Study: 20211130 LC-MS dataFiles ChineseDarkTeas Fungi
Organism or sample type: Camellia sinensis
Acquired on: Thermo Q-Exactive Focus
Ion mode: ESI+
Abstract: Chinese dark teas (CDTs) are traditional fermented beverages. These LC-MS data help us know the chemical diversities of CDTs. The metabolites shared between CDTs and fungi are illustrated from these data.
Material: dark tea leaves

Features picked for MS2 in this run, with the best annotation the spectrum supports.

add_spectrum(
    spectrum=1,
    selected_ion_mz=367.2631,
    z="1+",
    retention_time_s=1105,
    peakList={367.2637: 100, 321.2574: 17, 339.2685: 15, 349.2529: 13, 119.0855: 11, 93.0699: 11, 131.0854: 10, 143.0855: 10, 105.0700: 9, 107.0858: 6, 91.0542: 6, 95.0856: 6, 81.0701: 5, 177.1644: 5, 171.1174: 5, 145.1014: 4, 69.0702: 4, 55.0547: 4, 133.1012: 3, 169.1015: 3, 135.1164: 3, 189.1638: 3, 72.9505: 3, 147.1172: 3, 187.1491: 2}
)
The ion is C25H35O2+. Class: Prenol lipids. Estimated probability 0.99.
Peak assignments: 55.0547 C4H7+; 69.0702 C5H9+; 81.0701 C6H9+; 91.0542 C7H7+; 93.0699 C7H9+; 95.0856 C7H11+; 105.0700 C8H9+; 107.0858 C8H11+; 119.0855 C9H11+; 131.0854 C10H11+; 133.1012 C10H13+; 135.1164 C10H15+; 143.0855 C11H11+; 145.1014 C11H13+; 147.1172 C11H15+; 169.1015 C13H13+ loss of C12H22O2; 171.1174 C13H15+ loss of C12H20O2; 177.1644 C13H21+ loss of C12H14O2; 187.1491 C14H19+ loss of C11H16O2; 189.1638 C14H21+ loss of C11H14O2; 321.2574 C24H33+ loss of CH2O2; 339.2685 C24H35O+ loss of CO; 349.2529 C25H33O+ loss of H2O; 367.2637 precursor

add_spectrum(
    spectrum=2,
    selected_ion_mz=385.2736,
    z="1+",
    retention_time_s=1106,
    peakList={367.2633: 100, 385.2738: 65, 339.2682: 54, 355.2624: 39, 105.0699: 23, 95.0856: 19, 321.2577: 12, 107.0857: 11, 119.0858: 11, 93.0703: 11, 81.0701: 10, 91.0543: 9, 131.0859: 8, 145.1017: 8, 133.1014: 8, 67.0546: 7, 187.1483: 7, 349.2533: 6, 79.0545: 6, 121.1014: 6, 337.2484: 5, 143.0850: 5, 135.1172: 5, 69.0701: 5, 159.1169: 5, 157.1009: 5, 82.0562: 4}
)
The ion is C25H37O3+. Estimated probability 0.99.
Peak assignments: 67.0546 C5H7+; 69.0701 C5H9+; 79.0545 C6H7+; 81.0701 C6H9+; 91.0543 C7H7+; 93.0703 C7H9+; 95.0856 C7H11+; 105.0699 C8H9+; 107.0857 C8H11+; 119.0858 C9H11+; 121.1014 C9H13+; 131.0859 C10H11+; 133.1014 C10H13+; 135.1172 C10H15+; 143.0850 C11H11+; 145.1017 C11H13+; 157.1009 C12H13+; 159.1169 C12H15+; 187.1483 C14H19+ loss of C11H18O3; 321.2577 C24H33+ loss of CH2O2 + H2O; 339.2682 C24H35O+ loss of CH2O2; 349.2533 C25H33O+ loss of 2 H2O; 367.2633 C25H35O2+ loss of H2O; 385.2738 precursor

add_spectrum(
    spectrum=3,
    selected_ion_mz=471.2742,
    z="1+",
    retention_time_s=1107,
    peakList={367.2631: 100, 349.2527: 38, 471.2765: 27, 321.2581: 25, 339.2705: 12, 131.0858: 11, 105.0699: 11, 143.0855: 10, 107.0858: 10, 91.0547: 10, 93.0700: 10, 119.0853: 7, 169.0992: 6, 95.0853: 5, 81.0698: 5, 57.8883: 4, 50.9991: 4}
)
Best ion formula, uncertain: C28H39O6+. Estimated probability 0.87.
Peak assignments: 81.0698 C6H9+; 91.0547 C7H7+; 93.0700 C7H9+; 95.0853 C7H11+; 105.0699 C8H9+; 107.0858 C8H11+; 119.0853 C9H11+; 131.0858 C10H11+; 143.0855 C11H11+; 321.2581 C24H33+ loss of C4H6O6; 349.2527 C25H33O+ loss of C3H6O5; 367.2631 C25H35O2+ loss of C3H4O4; 471.2765 precursor

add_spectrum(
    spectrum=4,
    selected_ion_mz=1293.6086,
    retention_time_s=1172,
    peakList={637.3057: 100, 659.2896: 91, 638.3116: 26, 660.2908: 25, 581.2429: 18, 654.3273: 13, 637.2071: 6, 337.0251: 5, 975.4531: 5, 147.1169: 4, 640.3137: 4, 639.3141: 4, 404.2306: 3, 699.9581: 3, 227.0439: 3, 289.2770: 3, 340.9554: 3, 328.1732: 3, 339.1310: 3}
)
Not annotated.

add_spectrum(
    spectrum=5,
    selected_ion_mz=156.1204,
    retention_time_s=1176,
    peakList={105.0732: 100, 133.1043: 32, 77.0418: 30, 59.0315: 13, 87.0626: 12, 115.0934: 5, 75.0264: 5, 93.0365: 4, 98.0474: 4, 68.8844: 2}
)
No annotation.

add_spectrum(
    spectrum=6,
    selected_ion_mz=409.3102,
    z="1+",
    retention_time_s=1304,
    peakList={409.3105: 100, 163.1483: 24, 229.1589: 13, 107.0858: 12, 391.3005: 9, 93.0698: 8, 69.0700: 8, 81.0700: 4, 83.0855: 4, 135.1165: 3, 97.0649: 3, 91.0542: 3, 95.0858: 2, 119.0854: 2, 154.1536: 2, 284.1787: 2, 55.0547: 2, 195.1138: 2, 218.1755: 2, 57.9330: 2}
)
Best ion formula, uncertain: C28H41O2+. Estimated probability 0.90.
Peak assignments: 55.0547 C4H7+; 69.0700 C5H9+; 81.0700 C6H9+; 83.0855 C6H11+; 91.0542 C7H7+; 93.0698 C7H9+; 95.0858 C7H11+; 97.0649 C6H9O+; 107.0858 C8H11+; 119.0854 C9H11+; 135.1165 C10H15+; 163.1483 C12H19+; 229.1589 C16H21O+ loss of C12H20O; 391.3005 C28H39O+ loss of H2O; 409.3105 precursor
